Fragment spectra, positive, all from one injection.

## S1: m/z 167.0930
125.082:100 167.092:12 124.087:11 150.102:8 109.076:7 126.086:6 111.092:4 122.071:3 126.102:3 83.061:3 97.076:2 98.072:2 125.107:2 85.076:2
Ion C7H11N4O+, likely [M+H]+ of C7H10N4O; structure open. Likely class: Organonitrogen compounds. Estimated probability 0.95. Retention time: 10.8 min.
Chance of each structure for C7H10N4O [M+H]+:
CC(=O)Nc1nc(C)nc(C)n1 (in silico), p=0.06
CC(=O)Nc1nnc(C)c(C)n1 (in silico), p=0.05
N-[6-(methylamino)pyrimidin-4-yl]acetamide, CNc1cc(NC(C)=O)ncn1, p=0.04
not listed, p=0.85
Peaks:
167.092 C7H11N4O+ precursor
125.082 C5H9N4+
124.087 C6H10N3+
111.092 C6H11N2+
109.076 C6H9N2+

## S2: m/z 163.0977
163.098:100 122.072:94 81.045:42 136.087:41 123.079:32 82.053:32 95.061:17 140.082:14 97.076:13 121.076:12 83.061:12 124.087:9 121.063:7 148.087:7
Composition C8H11N4+; not identified further. Estimated probability 1.00. Retention time: 10.0 min.
Peaks:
163.098 C8H11N4+ precursor
136.087 C7H10N3+
124.087 C6H10N3+
122.072 C6H8N3+
121.076 C7H9N2+
97.076 C5H9N2+
95.061 C5H7N2+
83.061 C4H7N2+
81.045 C4H5N2+

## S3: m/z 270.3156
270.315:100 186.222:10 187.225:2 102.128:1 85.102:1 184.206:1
Composition C18H40N+; not identified further. Likely class: Organonitrogen compounds. Estimated probability 1.00. Retention time: 10.2 min.
Peaks:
270.315 C18H40N+ precursor
186.222 C12H28N+
184.206 C12H26N+
102.128 C6H16N+
85.102 C6H13+

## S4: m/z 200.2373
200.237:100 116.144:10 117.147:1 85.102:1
Composition C13H30N+; not identified further. Likely class: Organonitrogen compounds. Estimated probability 1.00. Retention time: 10.4 min.
Peaks:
200.237 C13H30N+ precursor
116.144 C7H18N+
85.102 C6H13+

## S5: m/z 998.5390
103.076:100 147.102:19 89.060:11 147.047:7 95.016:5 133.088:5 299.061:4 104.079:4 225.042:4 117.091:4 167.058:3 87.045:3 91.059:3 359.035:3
No annotation. Retention time: 10.6 min.

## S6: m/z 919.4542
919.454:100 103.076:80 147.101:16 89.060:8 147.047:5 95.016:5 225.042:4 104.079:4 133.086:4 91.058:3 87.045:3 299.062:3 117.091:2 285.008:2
No annotation. Retention time: 8.9 min.

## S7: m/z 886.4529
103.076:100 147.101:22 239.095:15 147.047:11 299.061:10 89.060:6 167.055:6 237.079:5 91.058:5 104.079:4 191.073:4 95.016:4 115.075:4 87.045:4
Unassigned. Retention time: 9.7 min.

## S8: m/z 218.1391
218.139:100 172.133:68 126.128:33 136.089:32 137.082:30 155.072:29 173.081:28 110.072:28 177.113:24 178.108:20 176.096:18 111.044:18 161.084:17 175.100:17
Composition C10H20NO4+; not identified further. Likely class: Carboxylic acids and derivatives. Estimated probability 1.00. Retention time: 10.8 min.
Peaks:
218.139 C10H20NO4+ precursor
178.108 C7H16NO4+
177.113 C8H17O4+
172.133 C9H18NO2+
137.082 C5H13O4+
126.128 C8H16N+
111.044 C6H7O2+

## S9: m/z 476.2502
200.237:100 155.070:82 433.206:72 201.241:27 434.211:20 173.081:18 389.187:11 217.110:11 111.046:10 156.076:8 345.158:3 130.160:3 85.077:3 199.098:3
Unassigned. Retention time: 10.6 min.

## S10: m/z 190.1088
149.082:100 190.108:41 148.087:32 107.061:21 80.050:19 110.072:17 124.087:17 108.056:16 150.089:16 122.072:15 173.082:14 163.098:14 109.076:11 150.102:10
Composition C9H12N5+; not identified further. Estimated probability 0.97. Retention time: 10.7 min.
Peaks:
190.108 C9H12N5+ precursor
163.098 C8H11N4+
150.102 C8H12N3+
149.082 C7H9N4+
148.087 C8H10N3+
124.087 C6H10N3+
122.072 C6H8N3+
110.072 C5H8N3+
109.076 C6H9N2+
108.056 C5H6N3+
107.061 C6H7N2+
80.050 C5H6N+

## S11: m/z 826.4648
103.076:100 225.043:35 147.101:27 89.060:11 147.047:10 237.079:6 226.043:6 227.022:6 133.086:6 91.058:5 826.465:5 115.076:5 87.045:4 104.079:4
No annotation. Retention time: 8.4 min.

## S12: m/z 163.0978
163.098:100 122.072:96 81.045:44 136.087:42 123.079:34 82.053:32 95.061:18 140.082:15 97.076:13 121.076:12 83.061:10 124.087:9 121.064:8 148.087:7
Composition C8H11N4+; not identified further. Estimated probability 1.00. Retention time: 10.4 min.
Peaks:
163.098 C8H11N4+ precursor
136.087 C7H10N3+
124.087 C6H10N3+
122.072 C6H8N3+
121.076 C7H9N2+
97.076 C5H9N2+
95.061 C5H7N2+
83.061 C4H7N2+
81.045 C4H5N2+

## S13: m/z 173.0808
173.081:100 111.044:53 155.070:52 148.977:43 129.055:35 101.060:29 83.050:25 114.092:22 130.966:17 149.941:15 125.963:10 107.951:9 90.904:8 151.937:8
Composition C8H13O4+; not identified further. Possibly formed in the source. Estimated probability 0.99. Retention time: 11.8 min.
Peaks:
129.055 C6H9O3+
111.044 C6H7O2+
101.060 C5H9O2+
83.050 C5H7O+

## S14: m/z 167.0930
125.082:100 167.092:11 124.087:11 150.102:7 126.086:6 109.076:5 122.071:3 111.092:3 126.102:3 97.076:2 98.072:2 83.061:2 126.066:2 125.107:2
Ion C7H11N4O+, likely [M+H]+ of C7H10N4O; structure open. Likely class: Organonitrogen compounds. Estimated probability 0.95. Retention time: 10.4 min.
Chance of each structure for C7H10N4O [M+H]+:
CC(=O)Nc1nc(C)nc(C)n1 (in silico), p=0.06
CC(=O)Nc1nnc(C)c(C)n1 (in silico), p=0.05
N-[6-(methylamino)pyrimidin-4-yl]acetamide, CNc1cc(NC(C)=O)ncn1, p=0.04
not listed, p=0.85
Peaks:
167.092 C7H11N4O+ precursor
125.082 C5H9N4+
124.087 C6H10N3+
109.076 C6H9N2+

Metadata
Sample origin: Homo sapiens
Acquired on: Q Exactive
Study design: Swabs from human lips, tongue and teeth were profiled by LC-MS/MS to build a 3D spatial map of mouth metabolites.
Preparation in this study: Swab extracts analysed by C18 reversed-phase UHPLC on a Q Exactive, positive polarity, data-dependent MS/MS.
Method: C18 RP-UHPLC, Q Exactive, positive mode
Material: mouth swab
Title: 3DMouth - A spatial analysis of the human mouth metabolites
